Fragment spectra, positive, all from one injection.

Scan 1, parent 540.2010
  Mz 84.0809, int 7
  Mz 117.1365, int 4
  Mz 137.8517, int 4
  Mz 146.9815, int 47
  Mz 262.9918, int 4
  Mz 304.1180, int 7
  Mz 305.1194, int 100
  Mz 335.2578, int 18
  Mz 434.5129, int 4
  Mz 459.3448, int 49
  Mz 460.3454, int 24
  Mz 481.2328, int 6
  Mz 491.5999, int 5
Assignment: No confident match or formula. RT = 371 s

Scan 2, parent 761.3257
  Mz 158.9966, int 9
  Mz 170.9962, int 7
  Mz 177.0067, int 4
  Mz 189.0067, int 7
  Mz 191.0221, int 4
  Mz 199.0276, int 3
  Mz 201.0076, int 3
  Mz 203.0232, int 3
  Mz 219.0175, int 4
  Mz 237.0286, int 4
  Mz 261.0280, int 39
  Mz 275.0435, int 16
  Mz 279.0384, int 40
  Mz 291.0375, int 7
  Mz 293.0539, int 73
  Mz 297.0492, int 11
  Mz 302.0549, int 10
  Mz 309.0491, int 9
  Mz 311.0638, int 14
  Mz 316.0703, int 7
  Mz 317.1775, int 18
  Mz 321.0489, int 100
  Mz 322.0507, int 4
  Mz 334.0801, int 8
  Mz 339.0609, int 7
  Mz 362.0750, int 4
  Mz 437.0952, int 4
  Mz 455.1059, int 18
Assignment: Unknown. RT = 374 s

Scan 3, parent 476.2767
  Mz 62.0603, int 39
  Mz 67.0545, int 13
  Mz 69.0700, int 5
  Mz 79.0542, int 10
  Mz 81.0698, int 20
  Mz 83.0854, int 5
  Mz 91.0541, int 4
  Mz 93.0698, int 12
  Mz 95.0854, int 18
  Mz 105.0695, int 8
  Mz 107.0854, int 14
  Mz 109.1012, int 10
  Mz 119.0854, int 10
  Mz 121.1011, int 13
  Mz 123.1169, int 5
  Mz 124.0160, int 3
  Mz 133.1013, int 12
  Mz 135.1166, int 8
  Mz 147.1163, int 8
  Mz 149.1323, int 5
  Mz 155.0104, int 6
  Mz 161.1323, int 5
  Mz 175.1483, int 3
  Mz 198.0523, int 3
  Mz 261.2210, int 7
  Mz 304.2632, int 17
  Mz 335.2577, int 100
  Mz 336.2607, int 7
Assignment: Lipid: LPE 18:3 (C23H42NO7P, [M+H]+). The chain is known only by its carbons and double bonds. RT = 375 s.
Fragment ions: 62.0603: C2H8NO+; 67.0545: C5H7+; 69.0700: C5H9+; 79.0542: C6H7+; 81.0698: C6H9+; 83.0854: C6H11+; 91.0541: C7H7+; 93.0698: C7H9+; 95.0854: C7H11+; 105.0695: C8H9+; 107.0854: C8H11+; 109.1012: C8H13+; 119.0854: C9H11+; 121.1011: C9H13+; 123.1169: C9H15+; 133.1013: C10H13+; 135.1166: C10H15+; 147.1163: C11H15+; 149.1323: C11H17+; 155.0104: C3H8O5P+; 161.1323: C12H17+; 261.2210: C18H29O+; 304.2632: C20H34NO+; 335.2577: C21H35O3+

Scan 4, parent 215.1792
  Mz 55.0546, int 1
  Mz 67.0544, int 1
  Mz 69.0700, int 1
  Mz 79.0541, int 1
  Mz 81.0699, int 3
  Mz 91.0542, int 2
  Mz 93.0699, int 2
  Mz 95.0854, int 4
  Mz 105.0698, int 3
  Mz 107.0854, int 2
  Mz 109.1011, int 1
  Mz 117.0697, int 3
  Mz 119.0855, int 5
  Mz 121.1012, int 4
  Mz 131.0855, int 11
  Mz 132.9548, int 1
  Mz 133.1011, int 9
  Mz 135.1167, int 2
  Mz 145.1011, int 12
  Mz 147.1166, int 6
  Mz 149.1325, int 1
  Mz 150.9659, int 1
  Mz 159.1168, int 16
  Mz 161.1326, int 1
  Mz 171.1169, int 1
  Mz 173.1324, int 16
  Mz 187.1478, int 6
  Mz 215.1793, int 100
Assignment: Ion formula C16H23+; adduct and structure open. RT = 369 s.
Fragment ions: 55.0546: C4H7+; 67.0544: C5H7+; 69.0700: C5H9+; 79.0541: C6H7+; 81.0699: C6H9+; 91.0542: C7H7+; 93.0699: C7H9+; 95.0854: C7H11+; 105.0698: C8H9+; 107.0854: C8H11+; 109.1011: C8H13+; 117.0697: C9H9+ loss of C7H14; 119.0855: C9H11+ loss of C7H12; 121.1012: C9H13+ loss of C7H10; 131.0855: C10H11+ loss of C6H12; 133.1011: C10H13+ loss of C6H10; 135.1167: C10H15+ loss of C6H8; 145.1011: C11H13+ loss of C5H10; 147.1166: C11H15+ loss of C5H8; 149.1325: C11H17+ loss of C5H6; 159.1168: C12H15+ loss of C4H8; 161.1326: C12H17+ loss of C4H6; 171.1169: C13H15+ loss of C3H8; 173.1324: C13H17+ loss of C3H6; 187.1478: C14H19+ loss of C2H4; 215.1793: C16H23+ (precursor)

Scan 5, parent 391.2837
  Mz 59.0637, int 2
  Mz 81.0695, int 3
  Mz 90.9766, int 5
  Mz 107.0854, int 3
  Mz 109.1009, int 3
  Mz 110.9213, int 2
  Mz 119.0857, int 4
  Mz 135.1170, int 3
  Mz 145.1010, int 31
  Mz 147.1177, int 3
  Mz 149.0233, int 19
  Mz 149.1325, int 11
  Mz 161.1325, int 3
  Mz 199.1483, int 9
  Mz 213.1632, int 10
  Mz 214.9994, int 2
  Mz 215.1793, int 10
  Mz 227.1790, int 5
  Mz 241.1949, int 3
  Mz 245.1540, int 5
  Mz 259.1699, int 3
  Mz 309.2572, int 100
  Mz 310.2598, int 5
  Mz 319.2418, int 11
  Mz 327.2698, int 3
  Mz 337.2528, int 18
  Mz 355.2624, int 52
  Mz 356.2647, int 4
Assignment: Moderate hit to 12-Ketolithocholic acid, CC(CCC(=O)O)C1CCC2C3CCC4CC(O)CCC4(C)C3CC(=O)C12C; C24H38O4 as [M+H]+. The formula is firmer than the structure. Class: Lipids and lipid-like molecules / Steroids and steroid derivatives. RT = 371 s.
Fragment ions: 81.0695: C6H9+; 107.0854: C8H11+; 109.1009: C8H13+; 119.0857: C9H11+; 145.1010: C11H13+; 147.1177: C11H15+; 149.0233: C8H5O3+; 149.1325: C11H17+; 161.1325: C12H17+; 199.1483: C15H19+; 213.1632: C16H21+; 215.1793: C16H23+; 227.1790: C17H23+; 245.1540: C16H21O2+; 259.1699: C17H23O2+; 309.2572: C23H33+ loss of CH6O4; 319.2418: C24H31+ loss of H8O4; 337.2528: C24H33O+ loss of 3 H2O; 355.2624: C24H35O2+ loss of 2 H2O

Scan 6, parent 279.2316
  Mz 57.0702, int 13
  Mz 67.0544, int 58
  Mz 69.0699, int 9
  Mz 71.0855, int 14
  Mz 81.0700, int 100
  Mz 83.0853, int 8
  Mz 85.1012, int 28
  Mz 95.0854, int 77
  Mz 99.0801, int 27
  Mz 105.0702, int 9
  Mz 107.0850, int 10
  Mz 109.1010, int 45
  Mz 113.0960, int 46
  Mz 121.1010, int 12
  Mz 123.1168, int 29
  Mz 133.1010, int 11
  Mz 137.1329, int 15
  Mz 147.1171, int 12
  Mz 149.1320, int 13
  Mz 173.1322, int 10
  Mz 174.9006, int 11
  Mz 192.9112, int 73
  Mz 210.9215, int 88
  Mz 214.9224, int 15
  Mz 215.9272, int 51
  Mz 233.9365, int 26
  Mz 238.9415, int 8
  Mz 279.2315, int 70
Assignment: Ion formula C18H31O2+; adduct and structure open. Class: Fatty Acyls. RT = 375 s.
Fragment ions: 57.0702: C4H9+; 67.0544: C5H7+; 69.0699: C5H9+; 71.0855: C5H11+; 81.0700: C6H9+; 83.0853: C6H11+; 85.1012: C6H13+; 95.0854: C7H11+; 99.0801: C6H11O+; 105.0702: C8H9+; 107.0850: C8H11+; 109.1010: C8H13+; 113.0960: C7H13O+; 121.1010: C9H13+; 123.1168: C9H15+; 133.1010: C10H13+; 137.1329: C10H17+; 147.1171: C11H15+; 149.1320: C11H17+; 279.2315: C18H31O2+ (precursor)

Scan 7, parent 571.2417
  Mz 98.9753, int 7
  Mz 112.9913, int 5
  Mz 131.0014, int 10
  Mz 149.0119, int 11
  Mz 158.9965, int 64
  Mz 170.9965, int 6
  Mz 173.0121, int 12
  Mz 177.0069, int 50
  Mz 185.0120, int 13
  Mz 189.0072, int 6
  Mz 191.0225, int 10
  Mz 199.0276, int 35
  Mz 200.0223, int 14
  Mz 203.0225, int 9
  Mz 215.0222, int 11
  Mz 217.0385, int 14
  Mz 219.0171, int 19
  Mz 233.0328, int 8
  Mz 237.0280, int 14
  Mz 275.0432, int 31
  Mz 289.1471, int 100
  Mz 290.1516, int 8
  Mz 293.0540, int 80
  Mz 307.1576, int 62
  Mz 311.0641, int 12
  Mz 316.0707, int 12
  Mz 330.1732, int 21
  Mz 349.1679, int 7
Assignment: Unassigned. RT = 370 s

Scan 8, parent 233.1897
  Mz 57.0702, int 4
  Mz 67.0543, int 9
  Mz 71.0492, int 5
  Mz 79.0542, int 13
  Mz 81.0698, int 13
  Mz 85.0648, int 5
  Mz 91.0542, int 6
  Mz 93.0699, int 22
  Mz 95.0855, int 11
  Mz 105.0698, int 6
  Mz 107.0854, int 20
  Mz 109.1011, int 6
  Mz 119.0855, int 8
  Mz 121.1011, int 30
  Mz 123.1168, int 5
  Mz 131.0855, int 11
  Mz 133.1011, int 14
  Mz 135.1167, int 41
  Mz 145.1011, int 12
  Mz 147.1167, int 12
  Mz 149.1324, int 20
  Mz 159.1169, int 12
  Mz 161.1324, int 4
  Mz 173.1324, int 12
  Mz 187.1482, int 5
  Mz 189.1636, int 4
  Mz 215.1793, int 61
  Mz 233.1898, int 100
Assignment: Ion formula C16H25O+; adduct and structure open. RT = 369 s.
Fragment ions: 57.0702: C4H9+; 67.0543: C5H7+; 71.0492: C4H7O+; 79.0542: C6H7+; 81.0698: C6H9+; 85.0648: C5H9O+; 91.0542: C7H7+; 93.0699: C7H9+; 95.0855: C7H11+; 105.0698: C8H9+; 107.0854: C8H11+; 109.1011: C8H13+; 119.0855: C9H11+; 121.1011: C9H13+; 123.1168: C9H15+; 131.0855: C10H11+; 133.1011: C10H13+; 135.1167: C10H15+ loss of C6H10O; 145.1011: C11H13+ loss of C5H12O; 147.1167: C11H15+ loss of C5H10O; 149.1324: C11H17+ loss of C5H8O; 159.1169: C12H15+ loss of C4H10O; 161.1324: C12H17+ loss of C4H8O; 173.1324: C13H17+ loss of C3H8O; 187.1482: C14H19+ loss of C2H6O; 189.1636: C14H21+ loss of C2H4O; 215.1793: C16H23+ loss of H2O; 233.1898: C16H25O+ (precursor)

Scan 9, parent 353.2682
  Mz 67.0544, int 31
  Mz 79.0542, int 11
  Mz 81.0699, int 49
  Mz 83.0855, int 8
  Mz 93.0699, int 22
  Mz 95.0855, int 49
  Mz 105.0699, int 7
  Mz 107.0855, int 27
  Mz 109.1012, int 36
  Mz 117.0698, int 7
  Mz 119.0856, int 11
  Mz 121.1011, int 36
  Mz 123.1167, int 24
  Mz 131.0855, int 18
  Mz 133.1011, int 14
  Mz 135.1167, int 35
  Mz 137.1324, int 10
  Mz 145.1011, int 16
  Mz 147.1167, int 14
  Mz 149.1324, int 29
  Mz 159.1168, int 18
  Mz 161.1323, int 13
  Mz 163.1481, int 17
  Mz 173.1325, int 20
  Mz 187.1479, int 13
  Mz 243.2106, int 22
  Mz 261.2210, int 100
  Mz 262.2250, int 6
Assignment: Lipid MG 18:3 (C21H36O4, [M+H]+); chains and positions are not fixed. RT = 373 s.
Fragment ions: 67.0544: C5H7+; 79.0542: C6H7+; 81.0699: C6H9+; 83.0855: C6H11+; 93.0699: C7H9+; 95.0855: C7H11+; 105.0699: C8H9+; 107.0855: C8H11+; 109.1012: C8H13+; 117.0698: C9H9+; 119.0856: C9H11+; 121.1011: C9H13+; 123.1167: C9H15+; 131.0855: C10H11+; 133.1011: C10H13+; 135.1167: C10H15+; 137.1324: C10H17+; 145.1011: C11H13+; 147.1167: C11H15+; 149.1324: C11H17+; 159.1168: C12H15+; 161.1323: C12H17+; 163.1481: C12H19+; 173.1325: C13H17+; 187.1479: C14H19+; 243.2106: C18H27+; 261.2210: C18H29O+ loss of C3H8O3

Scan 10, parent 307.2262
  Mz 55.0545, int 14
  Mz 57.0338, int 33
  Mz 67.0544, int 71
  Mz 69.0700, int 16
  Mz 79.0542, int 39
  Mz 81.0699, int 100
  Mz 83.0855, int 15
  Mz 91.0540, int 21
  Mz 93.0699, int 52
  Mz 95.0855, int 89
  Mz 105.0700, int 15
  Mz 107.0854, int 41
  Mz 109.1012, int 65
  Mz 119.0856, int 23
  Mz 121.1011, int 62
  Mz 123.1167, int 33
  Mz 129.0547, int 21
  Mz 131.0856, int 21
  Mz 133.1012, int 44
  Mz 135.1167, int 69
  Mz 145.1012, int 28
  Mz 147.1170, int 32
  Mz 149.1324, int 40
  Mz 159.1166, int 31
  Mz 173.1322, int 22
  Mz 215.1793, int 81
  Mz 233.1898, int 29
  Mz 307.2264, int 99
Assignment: Ion formula C19H31O3+; adduct and structure open. RT = 369 s.
Fragment ions: 55.0545: C4H7+; 57.0338: C3H5O+; 67.0544: C5H7+; 69.0700: C5H9+; 79.0542: C6H7+; 81.0699: C6H9+; 83.0855: C6H11+; 91.0540: C7H7+; 93.0699: C7H9+; 95.0855: C7H11+; 105.0700: C8H9+; 107.0854: C8H11+; 109.1012: C8H13+; 119.0856: C9H11+; 121.1011: C9H13+; 123.1167: C9H15+; 129.0547: C6H9O3+; 131.0856: C10H11+; 133.1012: C10H13+; 135.1167: C10H15+; 145.1012: C11H13+; 147.1170: C11H15+; 149.1324: C11H17+; 159.1166: C12H15+; 173.1322: C13H17+; 215.1793: C16H23+ loss of C3H8O3; 233.1898: C16H25O+ loss of C3H6O2; 307.2264: C19H31O3+ (precursor)

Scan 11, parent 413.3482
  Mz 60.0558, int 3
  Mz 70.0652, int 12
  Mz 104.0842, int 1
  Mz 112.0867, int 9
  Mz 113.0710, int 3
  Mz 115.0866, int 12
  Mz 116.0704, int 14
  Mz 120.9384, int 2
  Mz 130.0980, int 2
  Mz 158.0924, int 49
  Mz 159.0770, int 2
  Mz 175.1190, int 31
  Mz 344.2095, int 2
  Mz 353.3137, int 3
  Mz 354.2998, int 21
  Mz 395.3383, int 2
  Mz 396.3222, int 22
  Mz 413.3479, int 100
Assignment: [M+H]+ of C16:0 N-Acyl Arginine (C22H44N4O3); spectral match. CCCCCCCCCCCCCCCC(=O)NC(CCCN=C(N)N)C(=O)O Chain isomers are possible. RT = 375 s.
Fragment ions: 70.0652: C4H8N+; 112.0867: C5H10N3+; 113.0710: C5H9N2O+; 115.0866: C5H11N2O+; 116.0704: C5H10NO2+; 130.0980: C5H12N3O+; 158.0924: C6H12N3O2+; 159.0770: C6H11N2O3+; 175.1190: C6H15N4O2+; 354.2998: C21H40NO3+ loss of CH5N3; 395.3383: C22H43N4O2+ loss of H2O; 396.3222: C22H42N3O3+ loss of NH3; 413.3479: C22H45N4O3+ (precursor)

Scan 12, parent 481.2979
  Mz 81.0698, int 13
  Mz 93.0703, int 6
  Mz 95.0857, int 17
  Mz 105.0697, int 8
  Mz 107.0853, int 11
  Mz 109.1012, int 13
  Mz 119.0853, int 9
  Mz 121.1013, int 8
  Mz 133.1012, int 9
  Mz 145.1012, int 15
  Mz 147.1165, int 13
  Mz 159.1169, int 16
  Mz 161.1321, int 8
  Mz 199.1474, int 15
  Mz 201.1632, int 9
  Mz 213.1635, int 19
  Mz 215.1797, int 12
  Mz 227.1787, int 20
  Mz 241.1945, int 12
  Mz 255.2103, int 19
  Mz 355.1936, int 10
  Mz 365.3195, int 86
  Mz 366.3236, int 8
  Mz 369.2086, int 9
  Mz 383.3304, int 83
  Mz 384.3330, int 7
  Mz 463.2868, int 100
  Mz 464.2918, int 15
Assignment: Level 3: related to the [M+H-2H2O]+ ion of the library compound, CC(CCCC(C)(O)COS(=O)(=O)O)C1CCC2C3C(O)CC4CC(O)CCC4(C)C3CC(O)C12C, with -O (-15.9949 Da). That gives C27H45O5S+. The link is tentative. RT = 376 s.
Fragment ions: 105.0697: C8H9+; 107.0853: C8H11+; 109.1012: C8H13+; 119.0853: C9H11+; 121.1013: C9H13+; 133.1012: C10H13+; 145.1012: C11H13+; 147.1165: C11H15+; 159.1169: C12H15+; 161.1321: C12H17+; 199.1474: C15H19+; 201.1632: C15H21+; 213.1635: C16H21+; 215.1797: C16H23+; 227.1787: C17H23+; 241.1945: C18H25+; 255.2103: C19H27+; 383.3304: C27H43O+ loss of H2O4S; 463.2868: C27H43O4S+ loss of H2O

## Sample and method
Source given for the study: Mammalia
MS platform: Q Exactive
Material: in vitro digested food
Method: LC-MS/MS, Q Exactive, DDA
Extract: 50% methanol
Title: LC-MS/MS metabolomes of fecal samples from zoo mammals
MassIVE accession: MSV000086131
